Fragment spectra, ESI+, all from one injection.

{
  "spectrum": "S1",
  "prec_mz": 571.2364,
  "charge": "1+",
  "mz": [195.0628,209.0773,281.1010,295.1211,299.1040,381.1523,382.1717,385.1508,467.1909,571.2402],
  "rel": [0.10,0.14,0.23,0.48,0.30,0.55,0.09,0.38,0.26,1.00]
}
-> C25H40NaO13+; most likely C25H40O13 as [M+Na]+. No structure assigned. Likely class: Carboxylic acids and derivatives. RT 310 s.
Ranked candidates for C25H40O13 [M+Na]+: COC(=O)CC(C)OC(=O)CC(C)OC(=O)CC(C)OC(=O)CC(C)OC(=O)CC(C)OC(=O)CC(C)O (in silico), p=18%; CCC(O)C(=O)OC(CC)C(=O)OC(CC)C(=O)OC(CC)C(=O)OC(CC)C(=O)OC(CC)C(=O)OC, p=4%; none of these, p=78%
Annotated peaks: 571.2402: precursor; 385.1508: C18H25O9+; 209.0773: C9H14NaO4+; 195.0628: C8H12NaO4+

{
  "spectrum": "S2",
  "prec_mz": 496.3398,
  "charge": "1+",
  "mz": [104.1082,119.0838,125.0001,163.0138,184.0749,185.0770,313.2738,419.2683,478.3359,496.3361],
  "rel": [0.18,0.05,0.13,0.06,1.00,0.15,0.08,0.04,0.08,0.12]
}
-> LPC 16:0, C24H50NO7P, [M+H]+; lysophosphatidylcholine by its class-specific fragments. RT 362 s.
Annotated peaks: 496.3361: precursor; 313.2738: C19H37O3+; 125.0001: C2H6O4P+; 104.1082: C5H14NO+

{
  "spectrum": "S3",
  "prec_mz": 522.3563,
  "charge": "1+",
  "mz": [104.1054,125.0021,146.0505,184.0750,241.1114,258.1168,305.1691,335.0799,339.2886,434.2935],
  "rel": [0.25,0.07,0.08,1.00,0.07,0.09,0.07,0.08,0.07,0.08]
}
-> The ion is C26H53NO7P+. Likely class: Glycerophospholipids. RT 371 s.
Annotated peaks: 339.2886: C21H39O3+

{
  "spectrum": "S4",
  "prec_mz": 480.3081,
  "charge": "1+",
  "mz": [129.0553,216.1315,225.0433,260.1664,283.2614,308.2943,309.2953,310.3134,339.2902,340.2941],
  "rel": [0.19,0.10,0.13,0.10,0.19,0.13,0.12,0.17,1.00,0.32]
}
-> The ion is C23H47NO7P+. Likely class: Glycerophospholipids. RT 380 s.
Annotated peaks: 339.2902: C21H39O3+; 308.2943: C20H38NO+; 283.2614: C18H35O2+; 260.1664: C16H22NO2+; 129.0553: C6H9O3+

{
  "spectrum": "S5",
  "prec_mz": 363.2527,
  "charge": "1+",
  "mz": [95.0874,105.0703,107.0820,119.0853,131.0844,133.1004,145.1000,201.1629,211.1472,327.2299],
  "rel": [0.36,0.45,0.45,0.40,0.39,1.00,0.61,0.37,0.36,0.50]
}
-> The ion is C22H35O4+. RT 386 s.
Annotated peaks: 327.2299: C22H31O2+; 201.1629: C15H21+; 145.1000: C11H13+; 133.1004: C10H13+; 131.0844: C10H11+; 119.0853: C9H11+; 105.0703: C8H9+

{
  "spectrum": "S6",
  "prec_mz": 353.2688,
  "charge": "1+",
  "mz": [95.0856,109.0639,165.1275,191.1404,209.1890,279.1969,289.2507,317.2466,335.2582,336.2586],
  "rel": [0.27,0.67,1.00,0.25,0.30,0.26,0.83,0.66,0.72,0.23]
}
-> C21H37O4+; most likely C21H36O4 as [M+H]+. No structure assigned. RT 387 s.
Annotated peaks: 335.2582: C21H35O3+; 317.2466: C21H33O2+; 289.2507: C20H33O+; 279.1969: C17H27O3+; 209.1890: C14H25O+; 165.1275: C11H17O+; 109.0639: C7H9O+; 95.0856: C7H11+

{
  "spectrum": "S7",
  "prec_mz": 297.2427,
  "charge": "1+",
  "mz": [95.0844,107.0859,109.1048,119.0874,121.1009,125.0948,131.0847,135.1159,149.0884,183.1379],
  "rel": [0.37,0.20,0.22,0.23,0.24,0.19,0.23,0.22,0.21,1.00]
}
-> The ion is C18H33O3+. RT 392 s.
Annotated peaks: 183.1379: C11H19O2+; 135.1159: C10H15+; 131.0847: C10H11+; 121.1009: C9H13+; 107.0859: C8H11+; 95.0844: C7H11+

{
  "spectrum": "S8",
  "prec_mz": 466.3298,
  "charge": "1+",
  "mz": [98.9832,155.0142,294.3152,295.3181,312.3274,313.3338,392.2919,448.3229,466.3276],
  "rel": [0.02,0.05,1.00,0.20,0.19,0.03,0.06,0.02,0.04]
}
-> The ion is C23H49NO6P+. Likely class: Glycerophospholipids. RT 404 s.
Annotated peaks: 466.3276: precursor; 392.2919: C20H43NO4P+; 312.3274: C20H42NO+; 294.3152: C20H40N+

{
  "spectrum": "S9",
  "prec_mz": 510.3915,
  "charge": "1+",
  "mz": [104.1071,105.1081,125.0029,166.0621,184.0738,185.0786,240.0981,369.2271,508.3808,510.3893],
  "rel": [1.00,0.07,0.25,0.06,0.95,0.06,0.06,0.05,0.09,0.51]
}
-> [M+H]+ of C26H56NO6P. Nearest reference: LPC O-18:0; the fit is partial. The spectrum gives chain length, not branching or attachment site. (ether lysophosphatidylcholine). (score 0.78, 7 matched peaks). RT 404 s.
Annotated peaks: 510.3893: precursor; 240.0981: C8H19NO5P+; 184.0738: C5H15NO4P+; 104.1071: C5H14NO+

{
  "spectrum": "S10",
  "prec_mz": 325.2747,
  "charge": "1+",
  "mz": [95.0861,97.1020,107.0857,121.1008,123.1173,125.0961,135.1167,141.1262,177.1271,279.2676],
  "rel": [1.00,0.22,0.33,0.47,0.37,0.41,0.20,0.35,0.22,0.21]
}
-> Best ion formula, uncertain: C20H37O3+. RT 422 s.
Annotated peaks: 279.2676: C19H35O+; 177.1271: C12H17O+; 141.1262: C9H17O+; 135.1167: C10H15+; 125.0961: C8H13O+; 123.1173: C9H15+; 121.1008: C9H13+; 107.0857: C8H11+; 97.1020: C7H13+; 95.0861: C7H11+

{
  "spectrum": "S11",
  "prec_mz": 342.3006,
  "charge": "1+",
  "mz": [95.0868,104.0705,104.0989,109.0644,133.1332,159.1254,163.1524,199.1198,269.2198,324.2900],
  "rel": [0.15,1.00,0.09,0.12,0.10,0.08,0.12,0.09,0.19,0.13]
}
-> The ion is C20H40NO3+. RT 435 s.
Annotated peaks: 324.2900: C20H38NO2+; 109.0644: C7H9O+; 104.0705: C4H10NO2+; 95.0868: C7H11+

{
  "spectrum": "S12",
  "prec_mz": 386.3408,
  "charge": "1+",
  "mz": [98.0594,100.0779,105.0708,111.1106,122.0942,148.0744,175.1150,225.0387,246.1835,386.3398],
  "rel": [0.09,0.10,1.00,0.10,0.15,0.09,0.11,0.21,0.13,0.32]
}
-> C26H44NO+; most likely C26H43NO as [M+H]+. No structure assigned. Likely class: Fatty Acyls. RT 495 s.
Annotated peaks: 386.3398: precursor; 246.1835: C16H24NO+; 105.0708: C8H9+; 98.0594: C5H8NO+

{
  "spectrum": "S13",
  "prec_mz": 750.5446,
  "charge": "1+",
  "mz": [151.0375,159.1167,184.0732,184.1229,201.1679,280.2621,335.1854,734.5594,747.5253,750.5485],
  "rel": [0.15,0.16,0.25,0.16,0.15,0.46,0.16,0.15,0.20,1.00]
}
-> The ion is best explained as C43H77NO7P+. RT 531 s.
Annotated peaks: 750.5485: precursor; 280.2621: C18H34NO+; 184.0732: C5H15NO4P+; 159.1167: C12H15+

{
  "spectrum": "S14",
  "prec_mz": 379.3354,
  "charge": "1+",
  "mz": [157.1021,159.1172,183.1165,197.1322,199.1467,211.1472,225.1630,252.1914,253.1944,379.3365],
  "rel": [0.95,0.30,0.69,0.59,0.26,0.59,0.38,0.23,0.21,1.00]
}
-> The ion is C28H43+. RT 549 s.
Ranked candidates: Cc1c2c(cc3c1CCC1(C)C3=CCC1C(C)CCC(C)C(C)C)CCCC2 as [M+H]+, p=6%; Cc1c2c(cc3c1CCC1(C)C3CCC1C(C)CCC(C)C(C)C)CC(O)CC2 as [M+H-H2O]+, p=4%; none of these, p=90%
Annotated peaks: 379.3365: precursor; 253.1944: C19H25+; 225.1630: C17H21+; 211.1472: C16H19+; 199.1467: C15H19+; 197.1322: C15H17+; 183.1165: C14H15+; 159.1172: C12H15+; 157.1021: C12H13+

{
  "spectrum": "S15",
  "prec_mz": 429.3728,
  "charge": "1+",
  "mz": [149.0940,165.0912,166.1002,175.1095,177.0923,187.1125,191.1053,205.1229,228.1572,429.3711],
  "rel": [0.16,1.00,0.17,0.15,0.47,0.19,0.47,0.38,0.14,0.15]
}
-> The ion is C29H49O2+. RT 549 s.
Annotated peaks: 429.3711: precursor; 205.1229: C13H17O2+; 191.1053: C12H15O2+; 187.1125: C13H15O+; 177.0923: C11H13O2+; 165.0912: C10H13O2+

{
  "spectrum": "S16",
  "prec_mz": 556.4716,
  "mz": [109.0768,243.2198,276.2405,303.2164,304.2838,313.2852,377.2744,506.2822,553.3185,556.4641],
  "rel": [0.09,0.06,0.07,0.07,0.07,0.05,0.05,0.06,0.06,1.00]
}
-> Unknown. RT 552 s.

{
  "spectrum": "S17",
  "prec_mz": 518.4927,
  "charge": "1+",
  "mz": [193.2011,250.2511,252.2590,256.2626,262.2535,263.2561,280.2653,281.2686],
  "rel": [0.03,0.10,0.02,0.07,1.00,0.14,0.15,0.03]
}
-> C34H64NO2+; most likely C34H65NO3 as [M+H-H2O]+. No structure assigned. RT 574 s.
Annotated peaks: 280.2653: C18H34NO+; 262.2535: C18H32N+; 256.2626: C16H34NO+; 250.2511: C17H32N+

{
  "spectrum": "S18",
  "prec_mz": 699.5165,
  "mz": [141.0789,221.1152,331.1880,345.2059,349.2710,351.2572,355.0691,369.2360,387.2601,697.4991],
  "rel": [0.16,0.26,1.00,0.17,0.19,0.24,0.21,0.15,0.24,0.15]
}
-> Not annotated. RT 578 s.

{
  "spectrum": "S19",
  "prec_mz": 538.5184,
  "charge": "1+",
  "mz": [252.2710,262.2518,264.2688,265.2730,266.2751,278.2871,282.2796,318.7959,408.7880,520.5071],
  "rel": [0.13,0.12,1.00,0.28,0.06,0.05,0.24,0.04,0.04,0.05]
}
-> [M+H]+ of Cer 18:1;O2/16:0, C34H67NO3 (rule-based lipid annotation). Double-bond positions are not determined. RT 589 s.
Annotated peaks: 520.5071: C34H66NO2+; 282.2796: C18H36NO+; 264.2688: C18H34N+; 262.2518: C18H32N+; 252.2710: C17H34N+

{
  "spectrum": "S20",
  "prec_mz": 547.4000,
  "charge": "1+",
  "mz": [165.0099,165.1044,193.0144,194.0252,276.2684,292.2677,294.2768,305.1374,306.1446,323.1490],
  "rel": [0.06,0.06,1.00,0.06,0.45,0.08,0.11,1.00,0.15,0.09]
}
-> C33H55O6+; most likely C33H54O6 as [M+H]+. No structure assigned. Likely class: Benzene and substituted derivatives. RT 590 s.
Ranked candidates for C33H54O6 [M+H]+: Tris(2-ethylhexyl)trimellitate, CCCCC(CC)COC(=O)c1ccc(C(=O)OCC(CC)CCCC)c(C(=O)OCC(CC)CCCC)c1, p=21%; trioctyl benzene-1,2,4-tricarboxylate, CCCCCCCCOC(=O)c1ccc(C(=O)OCCCCCCCC)c(C(=O)OCCCCCCCC)c1, p=18%; none of these, p=61%
Annotated peaks: 323.1490: C17H23O6+; 305.1374: C17H21O5+; 193.0144: C9H5O5+

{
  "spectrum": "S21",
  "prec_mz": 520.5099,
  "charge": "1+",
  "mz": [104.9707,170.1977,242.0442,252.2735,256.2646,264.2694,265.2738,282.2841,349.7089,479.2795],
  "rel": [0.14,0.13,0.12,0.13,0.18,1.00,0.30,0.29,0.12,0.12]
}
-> Head-group and chain ions give ceramide: Cer 18:1;O2/16:0, C34H67NO3, [M+H-H2O]+. RT 596 s.
Annotated peaks: 264.2694: C18H34N+; 256.2646: C16H34NO+

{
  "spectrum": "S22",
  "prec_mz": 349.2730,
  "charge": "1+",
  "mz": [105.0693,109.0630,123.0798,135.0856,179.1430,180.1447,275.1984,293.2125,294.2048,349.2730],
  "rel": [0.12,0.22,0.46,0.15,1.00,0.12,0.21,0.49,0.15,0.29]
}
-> The ion is C22H37O3+. RT 607 s.
Ranked candidates for C22H36O3 [M+H]+: 12,15-Epoxy-13,14-dimethyleicosa-10,12,14-trienoic acid, CCCCCc1oc(C=CCCCCCCCCC(=O)O)c(C)c1C, p=17%; CCCC=Cc1oc(CCCCCCCCCCC(=O)O)c(C)c1C, p=12%; none of these, p=71%
Annotated peaks: 349.2730: precursor; 293.2125: C18H29O3+; 179.1430: C12H19O+; 123.0798: C8H11O+; 105.0693: C8H9+

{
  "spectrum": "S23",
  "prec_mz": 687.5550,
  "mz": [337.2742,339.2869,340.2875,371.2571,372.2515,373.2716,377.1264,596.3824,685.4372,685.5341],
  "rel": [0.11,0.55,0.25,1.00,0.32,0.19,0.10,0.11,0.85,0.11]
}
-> No confident match or formula. RT 627 s.

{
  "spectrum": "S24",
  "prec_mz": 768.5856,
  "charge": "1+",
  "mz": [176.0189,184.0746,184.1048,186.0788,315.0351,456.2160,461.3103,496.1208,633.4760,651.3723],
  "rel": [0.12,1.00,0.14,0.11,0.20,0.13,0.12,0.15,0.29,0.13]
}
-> ether phosphatidylcholine; PC O-36:4; C44H82NO7P; [M+H]+. Sum composition; the individual chains are not resolved. RT 628 s.

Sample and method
Species: Oculina patagonica
Acquired on: maXis
Sample metadata: setting: 28 °C; method: C18 reversed phase, ESI positive, maXis Q-TOF; treatment: infected with both Vibrio species; material: coral tissue
Dataset: Metabolomes from O. patagonica - V. mediterranei - V. coralliilyticus co-cultures
